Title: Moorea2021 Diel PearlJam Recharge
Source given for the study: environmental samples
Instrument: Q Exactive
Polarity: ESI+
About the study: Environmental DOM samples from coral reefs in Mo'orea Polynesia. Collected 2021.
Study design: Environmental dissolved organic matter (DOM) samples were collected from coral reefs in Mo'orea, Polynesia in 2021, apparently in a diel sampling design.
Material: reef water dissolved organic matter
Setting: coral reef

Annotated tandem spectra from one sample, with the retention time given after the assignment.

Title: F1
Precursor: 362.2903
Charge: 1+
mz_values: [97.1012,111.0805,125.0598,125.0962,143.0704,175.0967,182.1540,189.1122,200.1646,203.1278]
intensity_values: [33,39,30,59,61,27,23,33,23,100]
ann: ["C7H13+","C7H11O+","C7H9O2+","C8H13O+","C7H11O3+","C8H15O4+","C11H20NO+","C9H17O4+","C11H22NO2+","C10H19O4+"]
ID: Composition C19H40NO5+; not identified further. Retention time: 10.0 min.

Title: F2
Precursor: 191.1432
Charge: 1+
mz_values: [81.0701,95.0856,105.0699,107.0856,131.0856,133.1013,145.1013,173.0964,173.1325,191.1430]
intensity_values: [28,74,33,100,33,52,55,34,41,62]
ann: ["C6H9+","C7H11+ (C6H8O lost)","C8H9+ (C5H10O lost)","C8H11+ (C5H8O lost)","C10H11+ (C3H8O lost)","C10H13+ (C3H6O lost)","C11H13+ (C2H6O lost)",null,"C13H17+ (H2O lost)","C13H19O+ (precursor)"]
ID: Composition C13H19O+; not identified further. Retention time: 9.1 min.

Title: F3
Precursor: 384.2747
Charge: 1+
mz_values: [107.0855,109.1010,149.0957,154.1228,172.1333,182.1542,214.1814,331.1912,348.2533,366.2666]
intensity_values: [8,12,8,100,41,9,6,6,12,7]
ann: ["C8H11+","C8H13+","C10H13O+","C9H16NO+","C9H18NO2+","C11H20NO+","C12H24NO2+",null,"C21H34NO3+ (2 H2O lost)",null]
ID: Ion C21H38NO5+, likely [M+H]+ of C21H37NO5; structure open. Retention time: 9.0 min.
Candidates for C21H37NO5 [M+H]+, with the chance of each: 19% O=C(O)CCCCCCCCCCC(=O)NCC1(CC(=O)O)CCCCC1 (in silico); 81% not listed

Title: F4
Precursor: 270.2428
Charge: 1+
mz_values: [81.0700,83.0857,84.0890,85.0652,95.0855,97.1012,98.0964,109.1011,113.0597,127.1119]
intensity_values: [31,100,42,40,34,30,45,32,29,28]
ann: ["C6H9+","C6H11+",null,"C5H9O+","C7H11+","C7H13+",null,"C8H13+","C6H9O2+","C8H15O+"]
ID: Composition C16H32NO2+; not identified further. Retention time: 10.1 min.

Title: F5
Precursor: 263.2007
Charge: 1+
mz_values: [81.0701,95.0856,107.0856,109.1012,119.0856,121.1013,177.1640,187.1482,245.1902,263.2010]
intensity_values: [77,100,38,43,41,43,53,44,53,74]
ann: ["C6H9+","C7H11+","C8H11+","C8H13+","C9H11+","C9H13+","C13H21+ (C4H6O2 lost)","C14H19+ (C3H8O2 lost)","C17H25O+ (H2O lost)","C17H27O2+ (precursor)"]
ID: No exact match. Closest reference: 5-hydroxyculmorin, CC1(C)C(O)CCC2(C)C3C(O)CC2(C)C(O)C31 ([M+H-H2O]+ 237.1849), shifted by +26.0157 (+C2H2). Ion formula C17H27O2+. Likely change: C2H2 more (two carbons and a double bond). The link is tentative. Retention time: 10.1 min.

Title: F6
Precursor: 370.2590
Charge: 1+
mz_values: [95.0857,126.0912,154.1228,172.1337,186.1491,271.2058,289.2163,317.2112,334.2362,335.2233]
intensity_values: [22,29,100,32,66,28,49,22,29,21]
ann: ["C7H11+",null,"C9H16NO+","C9H18NO2+","C10H20NO2+","C19H27O+ (CH9NO4 lost)","C19H29O2+ (CH7NO3 lost)","C20H29O3+ (2 H2O + NH3 lost)",null,null]
ID: Composition C20H36NO5+; not identified further. Retention time: 9.3 min.

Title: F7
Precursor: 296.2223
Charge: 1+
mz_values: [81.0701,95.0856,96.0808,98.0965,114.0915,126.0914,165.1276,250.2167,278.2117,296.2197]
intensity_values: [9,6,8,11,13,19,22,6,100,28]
ann: ["C6H9+","C7H11+","C6H10N+","C6H12N+","C6H12NO+","C7H12NO+","C11H17O+","C16H28NO+ (CH2O2 lost)","C17H28NO2+ (H2O lost)","C17H30NO3+ (precursor)"]
ID: Composition C17H30NO3+; not identified further. Retention time: 9.4 min.
